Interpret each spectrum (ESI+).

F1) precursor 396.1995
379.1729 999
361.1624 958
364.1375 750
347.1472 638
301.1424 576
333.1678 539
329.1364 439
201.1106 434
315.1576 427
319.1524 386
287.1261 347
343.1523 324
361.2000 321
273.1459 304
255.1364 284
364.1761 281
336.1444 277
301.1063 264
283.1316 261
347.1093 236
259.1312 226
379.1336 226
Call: Ion C20H30NO7+, likely [M+NH4]+ of C20H26O7; structure open. Eluted at 6.9 min.
Peak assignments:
  m/z 201.1106 C10H17O4+
  m/z 255.1364 C17H19O2+
  m/z 259.1312 C16H19O3+
  m/z 283.1316 C18H19O3+
  m/z 287.1261 C17H19O4+
  m/z 301.1063 C17H17O5+ (loss of C3H13NO2)
  m/z 301.1424 C18H21O4+ (loss of C2H9NO3)
  m/z 315.1576 C19H23O4+ (loss of CH7NO3)
  m/z 319.1524 C18H23O5+ (loss of C2H7NO2)
  m/z 329.1364 C19H21O5+ (loss of CH9NO2)
  m/z 333.1678 C19H25O5+ (loss of CH5NO2)
  m/z 343.1523 C20H23O5+ (loss of 2 H2O + NH3)
  m/z 347.1472 C19H23O6+ (loss of CH7NO)
  m/z 361.1624 C20H25O6+ (loss of H2O + NH3)
  m/z 379.1729 C20H27O7+ (loss of NH3)

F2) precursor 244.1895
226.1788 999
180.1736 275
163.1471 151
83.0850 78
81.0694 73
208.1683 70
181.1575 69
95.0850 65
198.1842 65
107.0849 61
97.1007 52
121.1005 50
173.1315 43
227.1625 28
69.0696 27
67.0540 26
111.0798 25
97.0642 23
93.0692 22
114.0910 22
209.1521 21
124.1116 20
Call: Ion C13H26NO3+, likely [M+H]+ of C13H25NO3; structure open. Class: Fatty Acyls. Eluted at 6.9 min.
Candidates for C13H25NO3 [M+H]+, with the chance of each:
  13-amino-13-oxotridecanoic acid, NC(=O)CCCCCCCCCCCC(=O)O (in silico) 0.21
  something else 0.79
Peak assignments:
  m/z 81.0694 C6H9+
  m/z 83.0850 C6H11+
  m/z 95.0850 C7H11+
  m/z 97.1007 C7H13+
  m/z 107.0849 C8H11+
  m/z 121.1005 C9H13+
  m/z 163.1471 C12H19+ (loss of CH7NO3)
  m/z 173.1315 C13H17+ (loss of H9NO3)
  m/z 180.1736 C12H22N+ (loss of CH2O2 + H2O)
  m/z 181.1575 C12H21O+ (loss of CH5NO2)
  m/z 198.1842 C12H24NO+ (loss of CH2O2)
  m/z 208.1683 C13H22NO+ (loss of 2 H2O)
  m/z 226.1788 C13H24NO2+ (loss of H2O)

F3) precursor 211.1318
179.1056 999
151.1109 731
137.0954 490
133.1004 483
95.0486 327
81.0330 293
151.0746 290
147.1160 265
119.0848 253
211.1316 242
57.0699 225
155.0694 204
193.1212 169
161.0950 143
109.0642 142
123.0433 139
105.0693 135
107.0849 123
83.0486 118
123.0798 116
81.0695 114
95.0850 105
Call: Ion formula C12H19O3+; adduct and structure open. Eluted at 6.9 min.
Peak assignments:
  m/z 57.0699 C4H9+
  m/z 81.0330 C5H5O+
  m/z 81.0695 C6H9+
  m/z 83.0486 C5H7O+
  m/z 95.0486 C6H7O+
  m/z 95.0850 C7H11+
  m/z 105.0693 C8H9+
  m/z 107.0849 C8H11+
  m/z 109.0642 C7H9O+
  m/z 119.0848 C9H11+ (loss of C3H8O3)
  m/z 123.0433 C7H7O2+ (loss of C5H12O)
  m/z 123.0798 C8H11O+ (loss of C4H8O2)
  m/z 133.1004 C10H13+ (loss of C2H6O3)
  m/z 137.0954 C9H13O+ (loss of C3H6O2)
  m/z 147.1160 C11H15+ (loss of CH2O2 + H2O)
  m/z 151.0746 C9H11O2+ (loss of C3H8O)
  m/z 151.1109 C10H15O+ (loss of C2H4O2)
  m/z 155.0694 C8H11O3+ (loss of C4H8)
  m/z 161.0950 C11H13O+ (loss of CH6O2)
  m/z 179.1056 C11H15O2+ (loss of CH4O)
  m/z 193.1212 C12H17O2+ (loss of H2O)
  m/z 211.1316 C12H19O3+ (precursor)

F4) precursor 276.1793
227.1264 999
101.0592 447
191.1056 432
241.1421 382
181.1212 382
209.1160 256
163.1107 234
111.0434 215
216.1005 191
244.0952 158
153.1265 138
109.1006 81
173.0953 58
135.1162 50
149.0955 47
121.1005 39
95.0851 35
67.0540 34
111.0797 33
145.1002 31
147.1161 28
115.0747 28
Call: Ion C13H26NO5+, likely [M+NH4]+ of C13H22O5; structure open. Eluted at 6.9 min.
Peak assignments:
  m/z 101.0592 C5H9O2+
  m/z 109.1006 C8H13+
  m/z 111.0434 C6H7O2+
  m/z 135.1162 C10H15+
  m/z 149.0955 C10H13O+
  m/z 153.1265 C10H17O+
  m/z 163.1107 C11H15O+
  m/z 173.0953 C12H13O+
  m/z 181.1212 C11H17O2+ (loss of C2H9NO3)
  m/z 191.1056 C12H15O2+ (loss of CH11NO3)
  m/z 209.1160 C12H17O3+ (loss of CH9NO2)
  m/z 227.1264 C12H19O4+ (loss of CH7NO)
  m/z 241.1421 C13H21O4+ (loss of H2O + NH3)

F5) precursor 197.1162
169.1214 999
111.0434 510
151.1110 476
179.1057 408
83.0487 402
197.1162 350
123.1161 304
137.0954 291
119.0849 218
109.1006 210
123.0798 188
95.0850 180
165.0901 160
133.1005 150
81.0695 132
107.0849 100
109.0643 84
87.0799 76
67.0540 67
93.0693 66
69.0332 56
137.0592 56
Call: Ion formula C11H17O3+; adduct and structure open. Eluted at 6.9 min.
Peak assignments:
  m/z 67.0540 C5H7+
  m/z 69.0332 C4H5O+
  m/z 81.0695 C6H9+
  m/z 83.0487 C5H7O+
  m/z 87.0799 C5H11O+
  m/z 93.0693 C7H9+
  m/z 95.0850 C7H11+
  m/z 107.0849 C8H11+ (loss of C3H6O3)
  m/z 109.0643 C7H9O+ (loss of C4H8O2)
  m/z 109.1006 C8H13+ (loss of C3H4O3)
  m/z 111.0434 C6H7O2+ (loss of C5H10O)
  m/z 119.0849 C9H11+ (loss of C2H6O3)
  m/z 123.0798 C8H11O+ (loss of C3H6O2)
  m/z 123.1161 C9H15+ (loss of C2H2O3)
  m/z 133.1005 C10H13+ (loss of CH2O2 + H2O)
  m/z 137.0592 C8H9O2+ (loss of C3H8O)
  m/z 137.0954 C9H13O+ (loss of C2H4O2)
  m/z 151.1110 C10H15O+ (loss of CH2O2)
  m/z 165.0901 C10H13O2+ (loss of CH4O)
  m/z 169.1214 C10H17O2+ (loss of CO)
  m/z 179.1057 C11H15O2+ (loss of H2O)
  m/z 197.1162 C11H17O3+ (precursor)

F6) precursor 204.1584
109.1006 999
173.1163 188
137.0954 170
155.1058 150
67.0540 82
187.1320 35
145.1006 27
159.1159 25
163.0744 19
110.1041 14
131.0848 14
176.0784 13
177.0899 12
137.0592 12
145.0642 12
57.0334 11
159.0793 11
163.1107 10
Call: Ion formula C10H22NO3+; adduct and structure open. Eluted at 6.9 min.
Peak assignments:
  m/z 67.0540 C5H7+
  m/z 109.1006 C8H13+ (loss of C2H9NO3)
  m/z 137.0954 C9H13O+ (loss of CH9NO2)
  m/z 155.1058 C9H15O2+ (loss of CH7NO)
  m/z 173.1163 C9H17O3+ (loss of CH5N)

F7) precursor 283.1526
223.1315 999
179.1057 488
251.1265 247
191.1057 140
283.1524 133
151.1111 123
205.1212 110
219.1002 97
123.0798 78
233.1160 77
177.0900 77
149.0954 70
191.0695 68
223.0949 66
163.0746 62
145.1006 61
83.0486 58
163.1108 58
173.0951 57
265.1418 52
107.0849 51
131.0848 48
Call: Ion formula C15H23O5+; adduct and structure open. Eluted at 6.9 min.
Peak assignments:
  m/z 83.0486 C5H7O+
  m/z 107.0849 C8H11+
  m/z 123.0798 C8H11O+
  m/z 131.0848 C10H11+
  m/z 145.1006 C11H13+
  m/z 149.0954 C10H13O+
  m/z 151.1111 C10H15O+
  m/z 163.0746 C10H11O2+
  m/z 163.1108 C11H15O+
  m/z 173.0951 C12H13O+
  m/z 177.0900 C11H13O2+
  m/z 179.1057 C11H15O2+
  m/z 191.1057 C12H15O2+ (loss of C3H8O3)
  m/z 205.1212 C13H17O2+ (loss of C2H6O3)
  m/z 219.1002 C13H15O3+ (loss of C2H8O2)
  m/z 223.0949 C12H15O4+ (loss of C3H8O)
  m/z 223.1315 C13H19O3+ (loss of C2H4O2)
  m/z 233.1160 C14H17O3+ (loss of CH6O2)
  m/z 251.1265 C14H19O4+ (loss of CH4O)
  m/z 265.1418 C15H21O4+ (loss of H2O)
  m/z 283.1524 C15H23O5+ (precursor)

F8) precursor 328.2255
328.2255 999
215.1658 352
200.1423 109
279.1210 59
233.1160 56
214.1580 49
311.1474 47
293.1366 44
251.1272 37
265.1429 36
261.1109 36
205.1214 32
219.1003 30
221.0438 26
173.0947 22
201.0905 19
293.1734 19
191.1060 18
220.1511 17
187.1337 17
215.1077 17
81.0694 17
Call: Ion formula C21H30NO2+; adduct and structure open. Eluted at 6.9 min.
Peak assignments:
  m/z 81.0694 C6H9+
  m/z 173.0947 C12H13O+
  m/z 191.1060 C12H15O2+
  m/z 200.1423 C14H18N+
  m/z 201.0905 C13H13O2+
  m/z 205.1214 C13H17O2+
  m/z 214.1580 C15H20N+
  m/z 215.1658 C15H21N+•
  m/z 328.2255 C21H30NO2+ (precursor)

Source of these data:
Source given for the study: environmental samples
This injection: material: algae extract 5% in marine DOM; extract: PPL solid-phase extraction; method: laboratory 30
Data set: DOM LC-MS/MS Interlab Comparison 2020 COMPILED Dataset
